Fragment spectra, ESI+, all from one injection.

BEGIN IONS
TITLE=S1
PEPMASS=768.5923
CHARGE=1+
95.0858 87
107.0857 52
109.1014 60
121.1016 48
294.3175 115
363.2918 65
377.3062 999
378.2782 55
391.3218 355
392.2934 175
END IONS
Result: Fragments: 392.2934 C20H43NO4P+, 391.3218 C25H43O3+, 377.3062 C24H41O3+, 294.3175 C20H40N+. Ion formula C44H83NO7P+; adduct and structure open. Class: Glycerophospholipids. (p = 0.98). Retention time: 23.4 min.

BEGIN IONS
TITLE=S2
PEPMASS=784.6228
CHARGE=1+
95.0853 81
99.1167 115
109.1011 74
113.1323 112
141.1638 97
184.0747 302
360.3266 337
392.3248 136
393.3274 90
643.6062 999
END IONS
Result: Fragment formulas: 643.6062 C43H79O3+, 360.3266 C24H42NO+. Ion formula C45H87NO7P+; adduct and structure open. Class: Glycerophospholipids. (p = 0.95). Retention time: 24.0 min.

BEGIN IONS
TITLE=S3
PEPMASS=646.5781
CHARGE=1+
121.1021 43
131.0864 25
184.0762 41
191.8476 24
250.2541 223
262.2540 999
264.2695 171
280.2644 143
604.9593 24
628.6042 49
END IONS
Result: Fragments: 262.2540 C18H32N+, 250.2541 C17H32N+. Lipid Cer 41:4;O3 (C41H75NO4, [M+H]+); chains and positions are not fixed. (p = 0.92). Retention time: 24.4 min.

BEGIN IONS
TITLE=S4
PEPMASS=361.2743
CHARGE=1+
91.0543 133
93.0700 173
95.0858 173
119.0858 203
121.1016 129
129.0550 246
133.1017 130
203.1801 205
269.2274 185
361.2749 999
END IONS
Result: Fragment formulas: 203.1801 C15H23+, 129.0550 C6H9O3+, 119.0858 C9H11+. Ion formula C23H37O3+; adduct and structure open. (p = 1.00). Retention time: 24.4 min.

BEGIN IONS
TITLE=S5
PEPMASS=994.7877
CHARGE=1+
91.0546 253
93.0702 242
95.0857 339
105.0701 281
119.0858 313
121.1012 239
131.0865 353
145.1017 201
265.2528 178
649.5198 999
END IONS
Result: Fragment formulas: 649.5198 C43H69O4+, 131.0865 C10H11+, 119.0858 C9H11+, 105.0701 C8H9+, 95.0857 C7H11+, 91.0546 C7H7+. Best ion formula, uncertain: C65H104NO6+. Retention time: 26.7 min.

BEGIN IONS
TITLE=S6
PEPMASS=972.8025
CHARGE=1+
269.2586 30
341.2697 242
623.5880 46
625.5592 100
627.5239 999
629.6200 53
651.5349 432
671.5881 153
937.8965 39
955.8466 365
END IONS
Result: Fragments: 651.5349 C43H71O4+, 625.5592 C42H73O3+, 341.2697 C20H37O4+. Ion formula C63H106NO6+; adduct and structure open. Class: Glycerolipids. (p = 0.96). Retention time: 27.6 min.

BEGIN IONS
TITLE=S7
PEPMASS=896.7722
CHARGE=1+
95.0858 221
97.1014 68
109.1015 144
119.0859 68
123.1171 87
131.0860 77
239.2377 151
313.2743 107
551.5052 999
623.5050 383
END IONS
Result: Assigned ions: 623.5050 C41H67O4+, 551.5052 C35H67O4+, 95.0858 C7H11+. Level 3: TG 54:6 | C57H98O6 | [M+NH4]+. Retention time: 27.6 min.

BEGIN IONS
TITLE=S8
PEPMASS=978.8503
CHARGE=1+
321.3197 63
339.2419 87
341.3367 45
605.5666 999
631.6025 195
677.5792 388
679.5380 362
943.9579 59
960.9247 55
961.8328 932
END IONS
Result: Peaks explained: 631.6025 C42H79O3+, 605.5666 C43H73O+. Ion formula C63H112NO6+; adduct and structure open. Class: Glycerolipids. (p = 0.93). Retention time: 28.4 min.

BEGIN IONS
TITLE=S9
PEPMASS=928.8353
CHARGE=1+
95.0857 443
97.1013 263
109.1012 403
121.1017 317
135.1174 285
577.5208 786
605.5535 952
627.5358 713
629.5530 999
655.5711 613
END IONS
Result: Fragments: 629.5530 C41H73O4+, 627.5358 C41H71O4+, 605.5535 C39H73O4+, 577.5208 C37H69O4+, 109.1012 C8H13+, 95.0857 C7H11+. Lipid: TG 56:4 (C59H106O6, [M+NH4]+). Sum composition; the individual chains are not resolved. Retention time: 28.6 min.

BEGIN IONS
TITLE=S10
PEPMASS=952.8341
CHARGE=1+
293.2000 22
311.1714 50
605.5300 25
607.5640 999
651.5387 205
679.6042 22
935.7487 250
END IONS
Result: Lipid: TG 58:6 (C61H106O6, [M+NH4]+). Retention time: 28.6 min.

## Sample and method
Organism or sample type: Homo sapiens
MS platform: LTQ Orbitrap Velos
Study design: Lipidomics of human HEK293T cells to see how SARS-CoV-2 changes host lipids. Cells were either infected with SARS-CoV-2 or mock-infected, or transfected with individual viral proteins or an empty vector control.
Treatment: mock infection
Material: cells
Strain: HEK293T-ACE2
Title: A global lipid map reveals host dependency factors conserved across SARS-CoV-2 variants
